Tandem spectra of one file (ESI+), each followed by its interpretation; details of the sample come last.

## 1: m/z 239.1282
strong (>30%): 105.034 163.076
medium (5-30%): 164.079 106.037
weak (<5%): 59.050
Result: Ion C13H19O4+, likely [M+H]+ of C13H18O4; structure open. Observed at 174 s.
Peaks:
105.034 C7H5O+
163.076 C10H11O2+ loss of C3H8O2

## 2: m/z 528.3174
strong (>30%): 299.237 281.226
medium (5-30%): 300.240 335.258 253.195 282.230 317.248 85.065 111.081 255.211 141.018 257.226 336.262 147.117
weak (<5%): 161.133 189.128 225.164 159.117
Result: Ion C27H46NO9+, likely [M+NH4]+ of C27H42O9; structure open. Class: Steroids and steroid derivatives. Observed at 174 s.
Peaks:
85.065 C5H9O+
111.081 C7H11O+
141.018 C6H5O4+
147.117 C11H15+
161.133 C12H17+
189.128 C13H17O+
253.195 C19H25+
255.211 C19H27+
257.226 C19H29+
281.226 C21H29+
299.237 C21H31O+
317.248 C21H33O2+
335.258 C21H35O3+

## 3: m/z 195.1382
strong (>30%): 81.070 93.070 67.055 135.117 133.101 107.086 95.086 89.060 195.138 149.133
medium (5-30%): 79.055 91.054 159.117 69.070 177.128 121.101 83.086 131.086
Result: Composition C12H19O2+; not identified further. Observed at 179 s.
Peaks:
67.055 C5H7+
69.070 C5H9+
79.055 C6H7+
81.070 C6H9+
83.086 C6H11+
91.054 C7H7+
93.070 C7H9+
95.086 C7H11+
107.086 C8H11+ loss of C4H8O2
121.101 C9H13+ loss of C3H6O2
131.086 C10H11+ loss of C2H8O2
133.101 C10H13+ loss of C2H6O2
135.117 C10H15+ loss of C2H4O2
149.133 C11H17+ loss of CH2O2
159.117 C12H15+ loss of 2 H2O
177.128 C12H17O+ loss of H2O
195.138 precursor

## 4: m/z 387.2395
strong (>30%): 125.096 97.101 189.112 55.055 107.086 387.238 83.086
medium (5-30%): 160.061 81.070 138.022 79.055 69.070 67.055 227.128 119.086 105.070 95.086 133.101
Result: Composition C20H35O7+; not identified further. Observed at 180 s.
Peaks:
55.055 C4H7+
67.055 C5H7+
69.070 C5H9+
79.055 C6H7+
81.070 C6H9+
83.086 C6H11+
95.086 C7H11+
97.101 C7H13+
105.070 C8H9+
107.086 C8H11+
119.086 C9H11+
125.096 C8H13O+
133.101 C10H13+
189.112 C9H17O4+
227.128 C12H19O4+
387.238 precursor

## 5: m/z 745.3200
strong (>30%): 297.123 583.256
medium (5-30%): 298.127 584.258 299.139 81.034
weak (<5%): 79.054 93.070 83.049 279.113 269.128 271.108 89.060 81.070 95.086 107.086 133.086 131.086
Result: Unknown. Observed at 181 s.

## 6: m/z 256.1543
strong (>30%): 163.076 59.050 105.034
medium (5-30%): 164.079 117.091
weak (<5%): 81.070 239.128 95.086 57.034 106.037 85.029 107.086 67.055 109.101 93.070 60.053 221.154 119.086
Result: Ion C13H22NO4+, likely [M+NH4]+ of C13H18O4; structure open. Observed at 182 s.
Peaks:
59.050 C3H7O+
81.070 C6H9+
105.034 C7H5O+
117.091 C6H13O2+
163.076 C10H11O2+ loss of C3H11NO2
239.128 C13H19O4+ loss of NH3
Ranked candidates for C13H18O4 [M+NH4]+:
1-(2-hydroxypropoxy)propan-2-yl benzoate, CC(O)COCC(C)OC(=O)c1ccccc1: 13%
1-(1-hydroxypropan-2-yloxy)propan-2-yl benzoate, CC(CO)OCC(C)OC(=O)c1ccccc1: 10%
2-(2-hydroxypropoxy)propyl benzoate, CC(O)COC(C)COC(=O)c1ccccc1: 4%
2-(1-hydroxypropan-2-yloxy)propyl benzoate, CC(CO)OC(C)COC(=O)c1ccccc1: 3%
none of these: 70%

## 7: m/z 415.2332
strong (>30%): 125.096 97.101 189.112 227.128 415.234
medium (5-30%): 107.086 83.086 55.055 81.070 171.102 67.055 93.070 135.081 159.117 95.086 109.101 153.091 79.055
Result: Composition C21H35O8+; not identified further. Observed at 183 s.
Peaks:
55.055 C4H7+
67.055 C5H7+
79.055 C6H7+
81.070 C6H9+
83.086 C6H11+
93.070 C7H9+
95.086 C7H11+
97.101 C7H13+
107.086 C8H11+
109.101 C8H13+
125.096 C8H13O+
135.081 C9H11O+
153.091 C9H13O2+
159.117 C12H15+
171.102 C9H15O3+
189.112 C9H17O4+
227.128 C12H19O4+
415.234 precursor

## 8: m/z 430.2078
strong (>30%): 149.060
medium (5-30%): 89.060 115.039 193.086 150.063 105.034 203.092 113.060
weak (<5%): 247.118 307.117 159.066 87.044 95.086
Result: Ion C20H32NO9+, likely [M+NH4]+ of C20H28O9; structure open. Observed at 184 s.
Peaks:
89.060 C4H9O2+
105.034 C7H5O+
113.060 C6H9O2+
115.039 C5H7O3+
149.060 C9H9O2+
193.086 C11H13O3+
203.092 C9H15O5+
247.118 C11H19O6+
Ranked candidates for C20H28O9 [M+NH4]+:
O=C(CCCC(=O)OCCOCCOC(=O)c1ccccc1)OCCOCCO (in silico): 12%
none of these: 88%

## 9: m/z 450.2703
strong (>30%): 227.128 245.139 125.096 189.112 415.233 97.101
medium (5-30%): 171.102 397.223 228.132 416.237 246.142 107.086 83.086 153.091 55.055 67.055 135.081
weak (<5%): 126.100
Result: Ion formula probably C21H40NO9+. Observed at 184 s.
Peaks:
55.055 C4H7+
67.055 C5H7+
83.086 C6H11+
97.101 C7H13+
107.086 C8H11+
125.096 C8H13O+
135.081 C9H11O+
153.091 C9H13O2+
171.102 C9H15O3+
189.112 C9H17O4+
227.128 C12H19O4+
245.139 C12H21O5+
397.223 C21H33O7+ loss of 2 H2O + NH3
415.233 C21H35O8+ loss of H2O + NH3

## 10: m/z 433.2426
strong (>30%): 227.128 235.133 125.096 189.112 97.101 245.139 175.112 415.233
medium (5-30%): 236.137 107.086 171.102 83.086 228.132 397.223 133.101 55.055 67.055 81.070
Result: Ion formula probably C21H37O9+. Observed at 185 s.
Peaks:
55.055 C4H7+
67.055 C5H7+
81.070 C6H9+
83.086 C6H11+
97.101 C7H13+
107.086 C8H11+
125.096 C8H13O+
133.101 C10H13+
171.102 C9H15O3+
175.112 C12H15O+
189.112 C9H17O4+
227.128 C12H19O4+
235.133 C14H19O3+
245.139 C12H21O5+
397.223 C21H33O7+ loss of 2 H2O
415.233 C21H35O8+ loss of H2O

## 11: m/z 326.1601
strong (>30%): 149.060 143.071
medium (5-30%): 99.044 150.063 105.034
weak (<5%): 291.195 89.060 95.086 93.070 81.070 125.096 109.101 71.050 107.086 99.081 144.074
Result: Ion C16H24NO6+, likely [M+NH4]+ of C16H20O6; structure open. Observed at 188 s.
Peaks:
99.044 C5H7O2+
105.034 C7H5O+
143.071 C7H11O3+
149.060 C9H9O2+
Ranked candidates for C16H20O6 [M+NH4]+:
CC(=O)CCC(=O)OCCOCCOC(=O)c1ccccc1 (in silico): 20%
none of these: 80%

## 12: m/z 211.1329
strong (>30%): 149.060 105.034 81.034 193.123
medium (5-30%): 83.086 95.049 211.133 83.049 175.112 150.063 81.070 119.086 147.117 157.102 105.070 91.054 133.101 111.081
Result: Composition C12H19O3+; not identified further. May be an in-source fragment. Observed at 189 s.
Peaks:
81.034 C5H5O+
81.070 C6H9+
83.049 C5H7O+
83.086 C6H11+
91.054 C7H7+
95.049 C6H7O+
105.034 C7H5O+
105.070 C8H9+
111.081 C7H11O+
119.086 C9H11+ loss of C3H8O3
133.101 C10H13+ loss of C2H6O3
147.117 C11H15+ loss of CH2O2 + H2O
149.060 C9H9O2+ loss of C3H10O
157.102 C12H13+ loss of 3 H2O
175.112 C12H15O+ loss of 2 H2O
193.123 C12H17O2+ loss of H2O
211.133 precursor

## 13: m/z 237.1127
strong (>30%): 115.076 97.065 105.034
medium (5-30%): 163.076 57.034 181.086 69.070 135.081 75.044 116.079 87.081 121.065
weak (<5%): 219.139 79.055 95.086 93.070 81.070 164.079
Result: Ion C13H17O4+, likely [M+H]+ of C13H16O4; structure open. Observed at 190 s.
Peaks:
57.034 C3H5O+
69.070 C5H9+
75.044 C3H7O2+
79.055 C6H7+
87.081 C5H11O+
97.065 C6H9O+
105.034 C7H5O+
115.076 C6H11O2+
121.065 C8H9O+
135.081 C9H11O+
163.076 C10H11O2+ loss of C3H6O2
181.086 C10H13O3+ loss of C3H4O

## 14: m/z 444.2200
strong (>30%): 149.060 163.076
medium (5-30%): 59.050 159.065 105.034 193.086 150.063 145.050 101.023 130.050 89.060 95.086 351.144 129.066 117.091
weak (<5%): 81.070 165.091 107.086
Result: Ion C21H34NO9+, likely [M+NH4]+ of C21H30O9; structure open. Observed at 195 s.
Peaks:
59.050 C3H7O+
81.070 C6H9+
89.060 C4H9O2+
95.086 C7H11+
101.023 C4H5O3+
105.034 C7H5O+
107.086 C8H11+
117.091 C6H13O2+
145.050 C6H9O4+
149.060 C9H9O2+
159.065 C7H11O4+
163.076 C10H11O2+
165.091 C10H13O2+
193.086 C11H13O3+
351.144 C18H23O7+ loss of C3H11NO2

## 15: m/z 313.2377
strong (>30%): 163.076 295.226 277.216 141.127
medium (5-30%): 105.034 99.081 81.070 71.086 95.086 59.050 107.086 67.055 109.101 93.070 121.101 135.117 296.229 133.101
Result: Ion C18H33O4+, likely [M+H]+ of C18H32O4; structure open. Observed at 198 s.
Peaks:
59.050 C3H7O+
67.055 C5H7+
71.086 C5H11+
81.070 C6H9+
93.070 C7H9+
95.086 C7H11+
99.081 C6H11O+
105.034 C7H5O+
107.086 C8H11+
109.101 C8H13+
121.101 C9H13+
133.101 C10H13+
135.117 C10H15+
141.127 C9H17O+
163.076 C10H11O2+
277.216 C18H29O2+ loss of 2 H2O
295.226 C18H31O3+ loss of H2O

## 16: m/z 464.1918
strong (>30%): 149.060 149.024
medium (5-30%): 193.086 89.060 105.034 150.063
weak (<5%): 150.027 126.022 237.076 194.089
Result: Ion C23H30NO9+, likely [M+NH4]+ of C23H26O9; structure open. Observed at 198 s.
Peaks:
89.060 C4H9O2+
105.034 C7H5O+
149.024 C8H5O3+
149.060 C9H9O2+
193.086 C11H13O3+
Ranked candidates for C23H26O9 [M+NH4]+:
O=C(OCCOCCOC(=O)c1ccccc1C(=O)OCCOCCO)c1ccccc1 (in silico): 23%
none of these: 77%

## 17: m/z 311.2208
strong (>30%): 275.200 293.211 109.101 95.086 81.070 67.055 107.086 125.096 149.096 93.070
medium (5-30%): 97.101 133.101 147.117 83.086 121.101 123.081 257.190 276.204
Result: Composition C18H31O4+; not identified further. Observed at 198 s.
Peaks:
67.055 C5H7+
81.070 C6H9+
83.086 C6H11+
93.070 C7H9+
95.086 C7H11+
97.101 C7H13+
107.086 C8H11+
109.101 C8H13+
121.101 C9H13+
123.081 C8H11O+
125.096 C8H13O+
133.101 C10H13+
147.117 C11H15+
149.096 C10H13O+
257.190 C18H25O+ loss of 3 H2O
275.200 C18H27O2+ loss of 2 H2O
293.211 C18H29O3+ loss of H2O

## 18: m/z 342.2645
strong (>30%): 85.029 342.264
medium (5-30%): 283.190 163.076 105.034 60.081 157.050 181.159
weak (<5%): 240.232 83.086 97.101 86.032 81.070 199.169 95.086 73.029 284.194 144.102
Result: Fragments are those of a acylcarnitine. Mass fits CAR 12:1, C19H35NO4, as [M+H]+. Observed at 199 s.
Peaks:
60.081 C3H10N+
85.029 C4H5O2+
105.034 C7H5O+
157.050 C7H9O4+
163.076 C10H11O2+
181.159 C12H21O+
240.232 C15H30NO+
283.190 C16H27O4+ loss of C3H9N
342.264 precursor

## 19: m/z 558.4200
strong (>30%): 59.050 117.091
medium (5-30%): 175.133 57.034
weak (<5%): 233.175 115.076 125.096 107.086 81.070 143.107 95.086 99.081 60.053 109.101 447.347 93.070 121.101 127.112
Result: PPG (9), CC(O)COC(C)COC(C)COC(C)COC(C)COC(C)COC(C)COC(C)COC(C)CO; C27H56O10, [M+NH4]+. No standard was run. Observed at 199 s.
Peaks:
57.034 C3H5O+
59.050 C3H7O+
115.076 C6H11O2+
117.091 C6H13O2+
175.133 C9H19O3+
233.175 C12H25O4+
Ranked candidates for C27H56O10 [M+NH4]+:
PPG (9), CC(O)COC(C)COC(C)COC(C)COC(C)COC(C)COC(C)COC(C)COC(C)CO: 91%
none of these: 9%

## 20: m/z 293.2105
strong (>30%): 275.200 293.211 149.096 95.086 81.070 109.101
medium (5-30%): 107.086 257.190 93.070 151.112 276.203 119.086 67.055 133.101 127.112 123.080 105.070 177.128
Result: Composition C18H29O3+; not identified further. Observed at 199 s.
Peaks:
67.055 C5H7+
81.070 C6H9+
93.070 C7H9+
95.086 C7H11+
105.070 C8H9+
107.086 C8H11+
109.101 C8H13+
119.086 C9H11+
123.080 C8H11O+
127.112 C8H15O+
133.101 C10H13+
149.096 C10H13O+
151.112 C10H15O+
177.128 C12H17O+
257.190 C18H25O+ loss of 2 H2O
275.200 C18H27O2+ loss of H2O
293.211 precursor

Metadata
Sample origin: Homo sapiens
Acquired on: Q Exactive
Study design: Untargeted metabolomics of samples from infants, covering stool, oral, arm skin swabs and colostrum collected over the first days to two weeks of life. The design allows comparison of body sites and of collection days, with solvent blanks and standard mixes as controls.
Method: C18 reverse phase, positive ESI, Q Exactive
Time: day 5
Material: feces
Extract: ethanol-water (9:1)
